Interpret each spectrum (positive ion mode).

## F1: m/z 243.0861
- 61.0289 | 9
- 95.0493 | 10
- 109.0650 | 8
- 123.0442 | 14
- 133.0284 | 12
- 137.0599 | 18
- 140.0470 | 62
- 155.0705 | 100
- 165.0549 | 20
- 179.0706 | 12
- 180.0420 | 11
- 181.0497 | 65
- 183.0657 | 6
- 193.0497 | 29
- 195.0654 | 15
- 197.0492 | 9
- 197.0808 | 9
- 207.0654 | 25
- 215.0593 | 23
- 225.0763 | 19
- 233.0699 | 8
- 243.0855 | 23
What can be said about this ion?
Ion C11H15O6+, likely [M+H]+ of C11H14O6; structure open. Observed at 1.0 min.
Structure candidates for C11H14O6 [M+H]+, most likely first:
2,3-dihydroxy-1-(4-hydroxy-3,5-dimethoxyphenyl)propan-1-one, COc1cc(C(=O)C(O)CO)cc(OC)c1O 48%
methyl 2-hydroxy-2-(4-hydroxy-3,5-dimethoxyphenyl)acetate, COC(=O)C(O)c1cc(OC)c(O)c(OC)c1 4%
not listed 48%
Fragment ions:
m/z 61.0289 C2H5O2+
m/z 95.0493 C6H7O+
m/z 109.0650 C7H9O+
m/z 123.0442 C7H7O2+
m/z 133.0284 C8H5O2+
m/z 137.0599 C8H9O2+
m/z 140.0470 C7H8O3+•
m/z 155.0705 C8H11O3+ (C3H4O3 lost)
m/z 165.0549 C9H9O3+ (C2H6O3 lost)
m/z 179.0706 C10H11O3+ (CH2O2 + H2O lost)
m/z 180.0420 C9H8O4+•
m/z 181.0497 C9H9O4+ (C2H6O2 lost)
m/z 183.0657 C9H11O4+ (C2H4O2 lost)
m/z 193.0497 C10H9O4+ (CH6O2 lost)
m/z 195.0654 C10H11O4+ (CH4O2 lost)
m/z 197.0808 C10H13O4+ (CH2O2 lost)
m/z 207.0654 C11H11O4+ (2 H2O lost)
m/z 225.0763 C11H13O5+ (H2O lost)
m/z 243.0855 precursor

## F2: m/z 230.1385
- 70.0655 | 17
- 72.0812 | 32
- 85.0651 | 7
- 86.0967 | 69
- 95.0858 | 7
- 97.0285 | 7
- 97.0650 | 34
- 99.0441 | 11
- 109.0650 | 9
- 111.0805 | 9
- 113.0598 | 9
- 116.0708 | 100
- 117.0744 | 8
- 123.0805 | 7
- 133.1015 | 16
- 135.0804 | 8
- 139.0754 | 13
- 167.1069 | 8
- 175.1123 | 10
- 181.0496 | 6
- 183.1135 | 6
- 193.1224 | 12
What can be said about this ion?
Composition C11H20NO4+; not identified further. Likely class: Carboxylic acids and derivatives. Observed at 1.1 min.
Fragment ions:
m/z 70.0655 C4H8N+
m/z 72.0812 C4H10N+
m/z 85.0651 C5H9O+
m/z 86.0967 C5H12N+
m/z 95.0858 C7H11+
m/z 97.0285 C5H5O2+
m/z 97.0650 C6H9O+
m/z 99.0441 C5H7O2+
m/z 109.0650 C7H9O+
m/z 111.0805 C7H11O+
m/z 113.0598 C6H9O2+
m/z 116.0708 C5H10NO2+
m/z 135.0804 C9H11O+ (C2H9NO3 lost)
m/z 139.0754 C8H11O2+ (C3H9NO2 lost)
m/z 167.1069 C10H15O2+ (CH5NO2 lost)

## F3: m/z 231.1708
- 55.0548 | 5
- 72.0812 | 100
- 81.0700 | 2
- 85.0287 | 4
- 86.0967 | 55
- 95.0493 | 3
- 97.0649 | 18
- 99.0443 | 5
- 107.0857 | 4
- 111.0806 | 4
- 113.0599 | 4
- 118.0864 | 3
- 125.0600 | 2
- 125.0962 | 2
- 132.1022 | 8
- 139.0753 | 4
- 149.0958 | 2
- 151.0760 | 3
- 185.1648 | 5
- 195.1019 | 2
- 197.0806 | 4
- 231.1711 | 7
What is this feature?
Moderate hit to ValylIsoleucine, CCC(C)C(NC(=O)C(N)C(C)C)C(=O)O; C11H22N2O3 as [M+H]+. The formula is firmer than the structure. Belongs to Carboxylic acids and derivatives. Observed at 1.0 min.
Fragment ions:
m/z 55.0548 C4H7+
m/z 72.0812 C4H10N+
m/z 86.0967 C5H12N+
m/z 132.1022 C6H14NO2+ (C5H9NO lost)
m/z 185.1648 C10H21N2O+ (CH2O2 lost)
m/z 231.1711 precursor

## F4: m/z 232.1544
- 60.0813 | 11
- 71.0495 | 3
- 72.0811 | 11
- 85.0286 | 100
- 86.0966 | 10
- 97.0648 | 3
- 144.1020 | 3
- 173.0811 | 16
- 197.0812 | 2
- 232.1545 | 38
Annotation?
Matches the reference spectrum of CAR 4:0: C11H22NO4, ion [M]+. (acylcarnitine). Observed at 0.8 min.
Fragment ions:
m/z 60.0813 C3H10N+
m/z 71.0495 C4H7O+
m/z 85.0286 C4H5O2+
m/z 144.1020 C7H14NO2+ (C4H8O2 lost)
m/z 173.0811 C8H13O4+ (C3H9N lost)
m/z 232.1545 precursor

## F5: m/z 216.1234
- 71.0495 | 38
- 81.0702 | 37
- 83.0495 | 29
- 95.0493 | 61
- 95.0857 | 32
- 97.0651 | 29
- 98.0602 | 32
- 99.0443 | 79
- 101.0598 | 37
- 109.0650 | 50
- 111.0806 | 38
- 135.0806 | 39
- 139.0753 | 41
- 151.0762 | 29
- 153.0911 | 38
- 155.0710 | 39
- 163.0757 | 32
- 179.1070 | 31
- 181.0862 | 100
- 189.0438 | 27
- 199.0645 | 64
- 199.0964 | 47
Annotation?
Composition C10H18NO4+; not identified further. Observed at 0.9 min.
Fragment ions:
m/z 71.0495 C4H7O+
m/z 81.0702 C6H9+
m/z 83.0495 C5H7O+
m/z 95.0493 C6H7O+
m/z 95.0857 C7H11+
m/z 97.0651 C6H9O+
m/z 99.0443 C5H7O2+
m/z 101.0598 C5H9O2+
m/z 109.0650 C7H9O+
m/z 111.0806 C7H11O+
m/z 135.0806 C9H11O+ (CH7NO3 lost)
m/z 139.0753 C8H11O2+ (C2H7NO2 lost)
m/z 151.0762 C9H11O2+ (CH7NO2 lost)
m/z 153.0911 C9H13O2+ (CH5NO2 lost)
m/z 155.0710 C8H11O3+ (C2H7NO lost)
m/z 163.0757 C10H11O2+ (2 H2O + NH3 lost)
m/z 181.0862 C10H13O3+ (H2O + NH3 lost)
m/z 199.0964 C10H15O4+ (NH3 lost)

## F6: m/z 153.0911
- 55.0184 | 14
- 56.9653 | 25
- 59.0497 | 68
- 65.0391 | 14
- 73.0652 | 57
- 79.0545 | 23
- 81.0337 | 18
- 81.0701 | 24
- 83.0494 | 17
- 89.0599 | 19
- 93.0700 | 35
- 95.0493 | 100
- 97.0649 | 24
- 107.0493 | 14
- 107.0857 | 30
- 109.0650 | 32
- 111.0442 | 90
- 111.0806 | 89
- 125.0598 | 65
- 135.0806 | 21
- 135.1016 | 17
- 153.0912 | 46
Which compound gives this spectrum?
Composition C9H13O2+; not identified further. Observed at 0.7 min.
Fragment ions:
m/z 55.0184 C3H3O+ (C6H10O lost)
m/z 59.0497 C3H7O+ (C6H6O lost)
m/z 65.0391 C5H5+ (C4H8O2 lost)
m/z 73.0652 C4H9O+ (C5H4O lost)
m/z 79.0545 C6H7+ (C3H6O2 lost)
m/z 81.0337 C5H5O+ (C4H8O lost)
m/z 81.0701 C6H9+ (C3H4O2 lost)
m/z 83.0494 C5H7O+ (C4H6O lost)
m/z 93.0700 C7H9+ (C2H4O2 lost)
m/z 95.0493 C6H7O+ (C3H6O lost)
m/z 97.0649 C6H9O+ (C3H4O lost)
m/z 107.0493 C7H7O+ (C2H6O lost)
m/z 107.0857 C8H11+ (CH2O2 lost)
m/z 109.0650 C7H9O+ (C2H4O lost)
m/z 111.0442 C6H7O2+ (C3H6 lost)
m/z 111.0806 C7H11O+ (C2H2O lost)
m/z 125.0598 C7H9O2+ (C2H4 lost)
m/z 135.0806 C9H11O+ (H2O lost)
m/z 153.0912 precursor

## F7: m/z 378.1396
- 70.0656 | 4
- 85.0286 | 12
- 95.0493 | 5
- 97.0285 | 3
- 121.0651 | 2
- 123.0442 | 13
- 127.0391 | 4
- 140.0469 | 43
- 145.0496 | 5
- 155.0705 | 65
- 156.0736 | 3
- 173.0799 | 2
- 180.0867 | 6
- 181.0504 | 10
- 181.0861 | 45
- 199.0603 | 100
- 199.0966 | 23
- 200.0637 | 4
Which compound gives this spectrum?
[M+NH4]+ of C15H20O10: Glucosyringic acid, COc1cc(C(=O)O)cc(OC)c1OC1OC(CO)C(O)C(O)C1O, or an isomer much like it. Likely class: Tannins. Observed at 1.0 min.
Structure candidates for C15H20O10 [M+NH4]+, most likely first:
Glucosyringic acid, COc1cc(C(=O)O)cc(OC)c1OC1OC(CO)C(O)C(O)C1O 35%
Benzoic acid + 1O, 2MeO, O-Hex, COc1cc(C(=O)OC2OC(CO)C(O)C(O)C2O)cc(OC)c1O 18%
not listed 47%
Fragment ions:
m/z 85.0286 C4H5O2+
m/z 95.0493 C6H7O+
m/z 123.0442 C7H7O2+
m/z 127.0391 C6H7O3+
m/z 140.0469 C7H8O3+•
m/z 145.0496 C6H9O4+
m/z 155.0705 C8H11O3+
m/z 180.0867 C6H14NO5+
m/z 181.0504 C9H9O4+
m/z 181.0861 C10H13O3+
m/z 199.0603 C9H11O5+
m/z 199.0966 C10H15O4+

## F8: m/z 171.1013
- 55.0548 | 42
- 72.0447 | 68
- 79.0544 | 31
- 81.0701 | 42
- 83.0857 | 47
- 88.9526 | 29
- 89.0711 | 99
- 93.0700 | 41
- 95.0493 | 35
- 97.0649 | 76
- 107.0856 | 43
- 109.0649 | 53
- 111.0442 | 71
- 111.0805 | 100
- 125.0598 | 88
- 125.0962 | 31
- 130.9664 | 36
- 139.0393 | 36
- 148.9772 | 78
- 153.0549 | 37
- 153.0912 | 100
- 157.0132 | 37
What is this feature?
Ion C9H15O3+, likely [M+H]+ of C9H14O3; structure open. Observed at 0.8 min.
Fragment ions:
m/z 55.0548 C4H7+
m/z 79.0544 C6H7+ (C3H8O3 lost)
m/z 81.0701 C6H9+ (C3H6O3 lost)
m/z 83.0857 C6H11+ (C3H4O3 lost)
m/z 93.0700 C7H9+ (C2H6O3 lost)
m/z 95.0493 C6H7O+ (C3H8O2 lost)
m/z 97.0649 C6H9O+ (C3H6O2 lost)
m/z 107.0856 C8H11+ (CH2O2 + H2O lost)
m/z 109.0649 C7H9O+ (C2H6O2 lost)
m/z 111.0442 C6H7O2+ (C3H8O lost)
m/z 111.0805 C7H11O+ (C2H4O2 lost)
m/z 125.0598 C7H9O2+ (C2H6O lost)
m/z 153.0912 C9H13O2+ (H2O lost)

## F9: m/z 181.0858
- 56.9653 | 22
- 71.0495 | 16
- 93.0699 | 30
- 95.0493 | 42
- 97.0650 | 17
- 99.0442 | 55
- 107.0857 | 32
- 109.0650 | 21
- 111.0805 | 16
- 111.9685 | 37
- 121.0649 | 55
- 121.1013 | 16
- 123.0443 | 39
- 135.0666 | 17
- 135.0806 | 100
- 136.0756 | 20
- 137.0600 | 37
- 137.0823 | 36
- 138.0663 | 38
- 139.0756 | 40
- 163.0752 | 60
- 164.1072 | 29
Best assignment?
Composition C10H13O3+; not identified further. Observed at 0.6 min.
Fragment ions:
m/z 71.0495 C4H7O+
m/z 93.0699 C7H9+ (C3H4O3 lost)
m/z 95.0493 C6H7O+ (C4H6O2 lost)
m/z 97.0650 C6H9O+ (C4H4O2 lost)
m/z 99.0442 C5H7O2+ (C5H6O lost)
m/z 107.0857 C8H11+ (C2H2O3 lost)
m/z 109.0650 C7H9O+ (C3H4O2 lost)
m/z 111.0805 C7H11O+ (C3H2O2 lost)
m/z 121.0649 C8H9O+ (C2H4O2 lost)
m/z 123.0443 C7H7O2+ (C3H6O lost)
m/z 135.0806 C9H11O+ (CH2O2 lost)
m/z 137.0600 C8H9O2+ (C2H4O lost)
m/z 139.0756 C8H11O2+ (C2H2O lost)
m/z 163.0752 C10H11O2+ (H2O lost)

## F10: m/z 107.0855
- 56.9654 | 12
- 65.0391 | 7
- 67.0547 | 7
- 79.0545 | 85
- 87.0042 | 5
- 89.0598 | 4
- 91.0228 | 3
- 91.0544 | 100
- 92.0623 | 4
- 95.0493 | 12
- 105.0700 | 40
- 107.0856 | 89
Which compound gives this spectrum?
Composition C8H11+; not identified further. Observed at 0.8 min.
Structure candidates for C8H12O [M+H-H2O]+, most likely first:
2,5-dimethylcyclohexa-2,4-dien-1-ol, CC1=CC=C(C)C(O)C1 7%
1,5-dimethylcyclohexa-2,4-dien-1-ol, CC1=CC=CC(C)(O)C1 6%
1,4-dimethylcyclohexa-2,4-dien-1-ol, CC1=CCC(C)(O)C=C1 5%
not listed 82%
Fragment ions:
m/z 65.0391 C5H5+ (C3H6 lost)
m/z 67.0547 C5H7+ (C3H4 lost)
m/z 79.0545 C6H7+ (C2H4 lost)
m/z 91.0544 C7H7+ (CH4 lost)
m/z 107.0856 precursor

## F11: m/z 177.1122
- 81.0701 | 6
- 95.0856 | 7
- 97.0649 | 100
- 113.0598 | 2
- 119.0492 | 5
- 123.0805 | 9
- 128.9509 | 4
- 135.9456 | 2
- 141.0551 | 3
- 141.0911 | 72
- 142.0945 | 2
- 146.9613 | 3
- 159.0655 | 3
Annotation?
Ion C8H17O4+, likely [M+H]+ of C8H16O4; structure open. Observed at 0.7 min.
Structure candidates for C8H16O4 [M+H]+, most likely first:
CC(O)C1(O)CCC(O)OC1C (in silico) 18%
2,3-Dihydropyrenophorolic acid, CC(O)CCC(O)CCC(=O)O 4%
not listed 78%
Fragment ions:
m/z 81.0701 C6H9+ (C2H8O4 lost)
m/z 95.0856 C7H11+ (CH6O4 lost)
m/z 97.0649 C6H9O+ (C2H8O3 lost)
m/z 141.0911 C8H13O2+ (2 H2O lost)

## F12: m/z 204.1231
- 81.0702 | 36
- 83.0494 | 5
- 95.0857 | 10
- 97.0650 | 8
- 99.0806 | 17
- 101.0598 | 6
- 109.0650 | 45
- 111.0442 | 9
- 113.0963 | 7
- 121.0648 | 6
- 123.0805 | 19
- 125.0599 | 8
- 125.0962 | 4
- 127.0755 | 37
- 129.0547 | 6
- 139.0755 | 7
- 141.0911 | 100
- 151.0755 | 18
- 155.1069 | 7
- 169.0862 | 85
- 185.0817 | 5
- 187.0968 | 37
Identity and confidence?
Ion C9H18NO4+, likely [M+NH4]+ of C9H14O4; structure open. Observed at 0.8 min.
Fragment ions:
m/z 81.0702 C6H9+
m/z 83.0494 C5H7O+
m/z 95.0857 C7H11+
m/z 97.0650 C6H9O+
m/z 99.0806 C6H11O+
m/z 101.0598 C5H9O2+
m/z 109.0650 C7H9O+ (C2H9NO3 lost)
m/z 111.0442 C6H7O2+ (C3H11NO2 lost)
m/z 113.0963 C7H13O+ (C2H5NO3 lost)
m/z 121.0648 C8H9O+ (CH9NO3 lost)
m/z 125.0599 C7H9O2+ (C2H9NO2 lost)
m/z 127.0755 C7H11O2+ (C2H7NO2 lost)
m/z 129.0547 C6H9O3+ (C3H9NO lost)
m/z 139.0755 C8H11O2+ (CH7NO2 lost)
m/z 141.0911 C8H13O2+ (CH5NO2 lost)
m/z 151.0755 C9H11O2+ (2 H2O + NH3 lost)
m/z 169.0862 C9H13O3+ (H2O + NH3 lost)
m/z 187.0968 C9H15O4+ (NH3 lost)

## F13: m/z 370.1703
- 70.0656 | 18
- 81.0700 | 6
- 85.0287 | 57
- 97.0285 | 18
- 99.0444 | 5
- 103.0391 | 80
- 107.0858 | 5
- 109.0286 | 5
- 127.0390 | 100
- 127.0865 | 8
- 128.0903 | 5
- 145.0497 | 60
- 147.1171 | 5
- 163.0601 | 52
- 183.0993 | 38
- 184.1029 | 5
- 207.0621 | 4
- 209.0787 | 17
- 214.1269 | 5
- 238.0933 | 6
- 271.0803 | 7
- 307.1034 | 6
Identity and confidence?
Ion C14H28NO10+, likely [M+NH4]+ of C14H24O10; structure open. Likely class: Saccharolipids. Observed at 0.9 min.
Structure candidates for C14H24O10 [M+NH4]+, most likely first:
CCOC1OC(COC(=O)CC(C)(O)CC(=O)O)C(O)C(O)C1O 23%
CCOC1OC(CO)C(OC(=O)CC(C)(O)CC(=O)O)C(O)C1O 7%
not listed 70%
Fragment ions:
m/z 81.0700 C6H9+
m/z 85.0287 C4H5O2+
m/z 97.0285 C5H5O2+
m/z 99.0444 C5H7O2+
m/z 103.0391 C4H7O3+
m/z 107.0858 C8H11+
m/z 109.0286 C6H5O2+
m/z 127.0390 C6H7O3+
m/z 145.0497 C6H9O4+
m/z 147.1171 C11H15+
m/z 163.0601 C6H11O5+
m/z 238.0933 C8H16NO7+
m/z 271.0803 C12H15O7+ (C2H13NO3 lost)
m/z 307.1034 C12H19O9+ (C2H9NO lost)

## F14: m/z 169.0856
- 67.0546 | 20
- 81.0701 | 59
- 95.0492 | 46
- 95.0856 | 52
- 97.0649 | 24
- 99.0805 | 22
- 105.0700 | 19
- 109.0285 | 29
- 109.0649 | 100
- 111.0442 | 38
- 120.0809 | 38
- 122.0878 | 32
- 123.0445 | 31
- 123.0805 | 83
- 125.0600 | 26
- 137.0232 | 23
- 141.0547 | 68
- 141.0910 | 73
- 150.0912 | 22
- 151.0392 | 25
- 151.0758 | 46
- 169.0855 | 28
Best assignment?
Formula only (level 4): ion C9H13O3+; adduct uncertain. Observed at 0.6 min.
Fragment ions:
m/z 67.0546 C5H7+
m/z 81.0701 C6H9+ (C3H4O3 lost)
m/z 95.0492 C6H7O+ (C3H6O2 lost)
m/z 95.0856 C7H11+ (C2H2O3 lost)
m/z 97.0649 C6H9O+ (C3H4O2 lost)
m/z 99.0805 C6H11O+ (C3H2O2 lost)
m/z 105.0700 C8H9+ (CH2O2 + H2O lost)
m/z 109.0285 C6H5O2+ (C3H8O lost)
m/z 109.0649 C7H9O+ (C2H4O2 lost)
m/z 111.0442 C6H7O2+ (C3H6O lost)
m/z 123.0445 C7H7O2+ (C2H6O lost)
m/z 125.0600 C7H9O2+ (C2H4O lost)
m/z 141.0547 C7H9O3+ (C2H4 lost)
m/z 141.0910 C8H13O2+ (CO lost)
m/z 151.0758 C9H11O2+ (H2O lost)
m/z 169.0855 precursor

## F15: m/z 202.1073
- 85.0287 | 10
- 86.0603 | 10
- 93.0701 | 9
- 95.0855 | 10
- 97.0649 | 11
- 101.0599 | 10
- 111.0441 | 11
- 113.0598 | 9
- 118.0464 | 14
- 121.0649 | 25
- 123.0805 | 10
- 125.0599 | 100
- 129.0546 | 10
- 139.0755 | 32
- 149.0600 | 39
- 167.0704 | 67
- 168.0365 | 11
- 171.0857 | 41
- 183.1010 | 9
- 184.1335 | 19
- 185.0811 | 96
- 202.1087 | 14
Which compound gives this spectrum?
Composition C9H16NO4+; not identified further. Observed at 1.0 min.
Fragment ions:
m/z 85.0287 C4H5O2+
m/z 93.0701 C7H9+
m/z 95.0855 C7H11+
m/z 97.0649 C6H9O+
m/z 101.0599 C5H9O2+
m/z 111.0441 C6H7O2+ (C3H9NO2 lost)
m/z 113.0598 C6H9O2+ (C3H7NO2 lost)
m/z 121.0649 C8H9O+ (CH7NO3 lost)
m/z 125.0599 C7H9O2+ (C2H7NO2 lost)
m/z 129.0546 C6H9O3+ (C3H7NO lost)
m/z 139.0755 C8H11O2+ (CH5NO2 lost)
m/z 149.0600 C9H9O2+ (2 H2O + NH3 lost)
m/z 167.0704 C9H11O3+ (H2O + NH3 lost)
m/z 185.0811 C9H13O4+ (NH3 lost)
m/z 202.1087 precursor

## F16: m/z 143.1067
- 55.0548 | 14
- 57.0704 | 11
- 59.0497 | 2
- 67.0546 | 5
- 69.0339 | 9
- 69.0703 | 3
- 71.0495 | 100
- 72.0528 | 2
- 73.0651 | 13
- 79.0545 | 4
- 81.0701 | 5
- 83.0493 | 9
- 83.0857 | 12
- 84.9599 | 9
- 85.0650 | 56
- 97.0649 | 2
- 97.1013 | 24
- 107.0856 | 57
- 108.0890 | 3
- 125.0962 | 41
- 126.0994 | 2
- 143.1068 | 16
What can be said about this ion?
Composition C8H15O2+; not identified further. Observed at 0.9 min.
Fragment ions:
m/z 55.0548 C4H7+ (C4H8O2 lost)
m/z 57.0704 C4H9+ (C4H6O2 lost)
m/z 67.0546 C5H7+ (C3H8O2 lost)
m/z 69.0339 C4H5O+ (C4H10O lost)
m/z 71.0495 C4H7O+ (C4H8O lost)
m/z 73.0651 C4H9O+ (C4H6O lost)
m/z 79.0545 C6H7+ (C2H8O2 lost)
m/z 81.0701 C6H9+ (C2H6O2 lost)
m/z 83.0493 C5H7O+ (C3H8O lost)
m/z 83.0857 C6H11+ (C2H4O2 lost)
m/z 85.0650 C5H9O+ (C3H6O lost)
m/z 97.1013 C7H13+ (CH2O2 lost)
m/z 107.0856 C8H11+ (2 H2O lost)
m/z 143.1068 precursor

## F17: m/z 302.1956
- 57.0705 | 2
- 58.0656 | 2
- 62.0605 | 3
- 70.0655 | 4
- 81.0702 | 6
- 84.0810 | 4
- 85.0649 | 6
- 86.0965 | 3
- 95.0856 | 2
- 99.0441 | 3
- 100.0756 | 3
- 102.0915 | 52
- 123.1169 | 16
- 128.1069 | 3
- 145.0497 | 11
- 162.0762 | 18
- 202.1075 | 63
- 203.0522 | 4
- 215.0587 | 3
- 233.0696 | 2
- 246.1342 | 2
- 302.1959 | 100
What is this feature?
Ion C15H28NO5+, likely [M+H]+ of C15H27NO5; structure open. Observed at 0.6 min.
Structure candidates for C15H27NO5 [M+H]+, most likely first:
CC1(C)CC(O)CC(C)(C)N1CCOC(=O)CCC(=O)O 30%
CC1(C)CC(OC(=O)CCC(=O)O)CC(C)(C)N1CCO 30%
not listed 40%
Fragment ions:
m/z 62.0605 C2H8NO+
m/z 70.0655 C4H8N+
m/z 81.0702 C6H9+
m/z 84.0810 C5H10N+
m/z 85.0649 C5H9O+
m/z 86.0965 C5H12N+
m/z 99.0441 C5H7O2+
m/z 100.0756 C5H10NO+
m/z 102.0915 C5H12NO+
m/z 123.1169 C9H15+
m/z 128.1069 C7H14NO+
m/z 145.0497 C6H9O4+
m/z 162.0762 C6H12NO4+
m/z 202.1075 C9H16NO4+
m/z 302.1959 precursor

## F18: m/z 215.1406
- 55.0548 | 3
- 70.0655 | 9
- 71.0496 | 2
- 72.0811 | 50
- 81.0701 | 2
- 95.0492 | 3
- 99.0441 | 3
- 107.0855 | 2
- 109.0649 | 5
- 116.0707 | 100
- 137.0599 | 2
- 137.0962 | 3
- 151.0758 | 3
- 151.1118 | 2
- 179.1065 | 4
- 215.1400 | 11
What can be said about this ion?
Ion C10H19N2O3+, likely [M+H]+ of C10H18N2O3; structure open. Likely class: Carboxylic acids and derivatives. Observed at 0.6 min.
Fragment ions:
m/z 70.0655 C4H8N+
m/z 72.0811 C4H10N+
m/z 109.0649 C7H9O+
m/z 116.0707 C5H10NO2+ (C5H9NO lost)
m/z 215.1400 precursor

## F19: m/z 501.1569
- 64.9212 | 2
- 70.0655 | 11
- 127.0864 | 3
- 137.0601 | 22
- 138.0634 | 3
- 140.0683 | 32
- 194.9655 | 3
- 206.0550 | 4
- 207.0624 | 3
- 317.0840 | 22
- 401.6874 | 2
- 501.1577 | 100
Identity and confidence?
Unassigned. Observed at 0.8 min.

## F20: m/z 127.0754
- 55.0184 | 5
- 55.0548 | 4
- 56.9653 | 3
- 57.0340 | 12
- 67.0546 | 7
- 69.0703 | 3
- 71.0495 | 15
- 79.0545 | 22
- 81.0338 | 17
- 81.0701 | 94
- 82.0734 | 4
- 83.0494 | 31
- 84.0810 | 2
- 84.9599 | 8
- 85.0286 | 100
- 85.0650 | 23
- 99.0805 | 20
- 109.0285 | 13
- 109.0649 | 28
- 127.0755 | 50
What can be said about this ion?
Composition C7H11O2+; not identified further. Observed at 0.6 min.
Fragment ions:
m/z 55.0184 C3H3O+ (C4H8O lost)
m/z 55.0548 C4H7+ (C3H4O2 lost)
m/z 57.0340 C3H5O+ (C4H6O lost)
m/z 67.0546 C5H7+ (C2H4O2 lost)
m/z 71.0495 C4H7O+ (C3H4O lost)
m/z 79.0545 C6H7+ (CH4O2 lost)
m/z 81.0338 C5H5O+ (C2H6O lost)
m/z 81.0701 C6H9+ (CH2O2 lost)
m/z 83.0494 C5H7O+ (C2H4O lost)
m/z 85.0286 C4H5O2+ (C3H6 lost)
m/z 85.0650 C5H9O+ (C2H2O lost)
m/z 99.0805 C6H11O+ (CO lost)
m/z 109.0649 C7H9O+ (H2O lost)
m/z 127.0755 precursor

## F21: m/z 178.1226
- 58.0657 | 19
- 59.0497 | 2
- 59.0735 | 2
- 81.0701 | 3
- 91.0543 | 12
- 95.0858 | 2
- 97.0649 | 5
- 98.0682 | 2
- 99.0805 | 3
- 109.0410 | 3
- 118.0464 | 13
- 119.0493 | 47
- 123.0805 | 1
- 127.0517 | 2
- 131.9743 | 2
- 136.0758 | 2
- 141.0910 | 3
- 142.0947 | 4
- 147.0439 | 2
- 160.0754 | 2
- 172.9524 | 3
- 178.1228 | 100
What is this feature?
Composition C11H16NO+; not identified further. Observed at 0.9 min.
Structure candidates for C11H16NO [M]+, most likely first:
(2-formylphenyl)methyl-trimethylazanium, C[N+](C)(C)Cc1ccccc1C=O 16%
trimethyl(phenacyl)azanium, C[N+](C)(C)CC(=O)c1ccccc1 9%
(3-formylphenyl)methyl-trimethylazanium, C[N+](C)(C)Cc1cccc(C=O)c1 6%
not listed 69%
Fragment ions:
m/z 58.0657 C3H8N+
m/z 81.0701 C6H9+ (C5H7NO lost)
m/z 91.0543 C7H7+ (C4H9NO lost)
m/z 97.0649 C6H9O+ (C5H7N lost)
m/z 99.0805 C6H11O+ (C5H5N lost)
m/z 119.0493 C8H7O+ (C3H9N lost)
m/z 136.0758 C8H10NO+ (C3H6 lost)
m/z 178.1228 precursor

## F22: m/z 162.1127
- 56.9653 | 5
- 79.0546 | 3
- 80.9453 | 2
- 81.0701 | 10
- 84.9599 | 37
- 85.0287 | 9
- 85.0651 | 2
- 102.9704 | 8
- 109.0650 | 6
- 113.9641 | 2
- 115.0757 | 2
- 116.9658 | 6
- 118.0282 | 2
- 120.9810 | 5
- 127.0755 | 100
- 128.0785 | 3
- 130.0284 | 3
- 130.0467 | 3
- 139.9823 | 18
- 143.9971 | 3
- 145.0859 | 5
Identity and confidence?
Ion C7H16NO3+, likely [M+NH4]+ of C7H12O3; structure open. Observed at 0.6 min.
Structure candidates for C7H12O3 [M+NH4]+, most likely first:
5-(2-hydroxypropyl)oxolan-2-one, CC(O)CC1CCC(=O)O1 24%
3-(oxolan-2-yl)propanoic acid, O=C(O)CCC1CCCO1 4%
not listed 72%
Fragment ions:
m/z 81.0701 C6H9+ (CH7NO3 lost)
m/z 85.0287 C4H5O2+ (C3H11NO lost)
m/z 109.0650 C7H9O+ (2 H2O + NH3 lost)
m/z 127.0755 C7H11O2+ (H2O + NH3 lost)
m/z 145.0859 C7H13O3+ (NH3 lost)

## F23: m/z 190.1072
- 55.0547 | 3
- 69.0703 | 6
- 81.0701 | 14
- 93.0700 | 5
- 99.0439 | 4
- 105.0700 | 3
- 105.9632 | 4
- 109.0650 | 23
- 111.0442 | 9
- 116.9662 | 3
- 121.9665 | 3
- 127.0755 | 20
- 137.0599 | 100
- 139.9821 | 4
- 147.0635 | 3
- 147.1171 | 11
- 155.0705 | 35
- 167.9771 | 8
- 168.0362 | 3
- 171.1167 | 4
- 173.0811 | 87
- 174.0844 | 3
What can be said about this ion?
Composition C8H16NO4+; not identified further. Observed at 1.1 min.
Fragment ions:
m/z 69.0703 C5H9+
m/z 81.0701 C6H9+
m/z 93.0700 C7H9+ (CH7NO4 lost)
m/z 109.0650 C7H9O+ (CH7NO3 lost)
m/z 111.0442 C6H7O2+ (C2H9NO2 lost)
m/z 127.0755 C7H11O2+ (CH5NO2 lost)
m/z 137.0599 C8H9O2+ (2 H2O + NH3 lost)
m/z 155.0705 C8H11O3+ (H2O + NH3 lost)
m/z 173.0811 C8H13O4+ (NH3 lost)

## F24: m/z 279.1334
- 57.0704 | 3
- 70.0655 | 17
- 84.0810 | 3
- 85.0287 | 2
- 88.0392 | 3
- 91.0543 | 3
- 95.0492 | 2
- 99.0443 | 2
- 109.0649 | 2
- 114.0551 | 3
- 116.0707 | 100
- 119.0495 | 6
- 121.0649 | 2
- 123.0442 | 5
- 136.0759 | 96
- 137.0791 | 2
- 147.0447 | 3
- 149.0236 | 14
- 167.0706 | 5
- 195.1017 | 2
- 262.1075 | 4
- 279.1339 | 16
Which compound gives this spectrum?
tyrosyl-proline, C14H18N2O4, [M+H]+, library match (level 2). SMILES NC(Cc1ccc(O)cc1)C(=O)N1CCCC1C(=O)O. Belongs to Organic acids and derivatives / Carboxylic acids and derivatives. Observed at 0.7 min.
Fragment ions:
m/z 70.0655 C4H8N+ pyrrolinium (proline/pyrrolidine immonium)
m/z 91.0543 C7H7+ benzyl/tropylium
m/z 114.0551 C5H8NO2+ (piece *N1CCCC1C(=O)O)
m/z 116.0707 C5H10NO2+ (piece *N1CCCC1C(=O)O)
m/z 119.0495 C8H7O+
m/z 136.0759 C8H10NO+ tyrosine immonium
m/z 147.0447 C9H7O2+
m/z 149.0236 C8H5O3+
m/z 262.1075 C14H16NO4+ (NH3 lost)
m/z 279.1339 precursor

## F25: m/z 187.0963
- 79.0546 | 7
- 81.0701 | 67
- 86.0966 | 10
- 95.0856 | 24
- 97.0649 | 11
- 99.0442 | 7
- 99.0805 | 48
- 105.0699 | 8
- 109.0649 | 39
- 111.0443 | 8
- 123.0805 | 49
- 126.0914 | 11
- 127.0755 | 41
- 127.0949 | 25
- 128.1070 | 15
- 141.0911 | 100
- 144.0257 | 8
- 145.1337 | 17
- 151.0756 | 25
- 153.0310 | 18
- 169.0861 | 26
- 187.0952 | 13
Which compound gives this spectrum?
Precursor ion composition C9H15O4+; no structure assigned. Observed at 0.8 min.
Fragment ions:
m/z 79.0546 C6H7+
m/z 81.0701 C6H9+
m/z 95.0856 C7H11+ (C2H4O4 lost)
m/z 97.0649 C6H9O+ (C3H6O3 lost)
m/z 99.0442 C5H7O2+ (C4H8O2 lost)
m/z 99.0805 C6H11O+ (C3H4O3 lost)
m/z 105.0699 C8H9+ (CH6O4 lost)
m/z 109.0649 C7H9O+ (C2H6O3 lost)
m/z 111.0443 C6H7O2+ (C3H8O2 lost)
m/z 127.0755 C7H11O2+ (C2H4O2 lost)
m/z 141.0911 C8H13O2+ (CH2O2 lost)
m/z 151.0756 C9H11O2+ (2 H2O lost)
m/z 169.0861 C9H13O3+ (H2O lost)
m/z 187.0952 precursor

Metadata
Organism or sample type: Homo sapiens
Instrument: Q Exactive
Study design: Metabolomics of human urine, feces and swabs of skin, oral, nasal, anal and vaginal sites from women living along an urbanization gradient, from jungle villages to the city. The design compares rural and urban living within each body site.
Sample metadata: clinical group: healthy; method: C18 positive ESI, Q Exactive; material: oral cavity; extract: ethanol-water (9:1)
Project: Amerindians UrbanizationGradient
Tags: feces, urine, skin, urban
MassIVE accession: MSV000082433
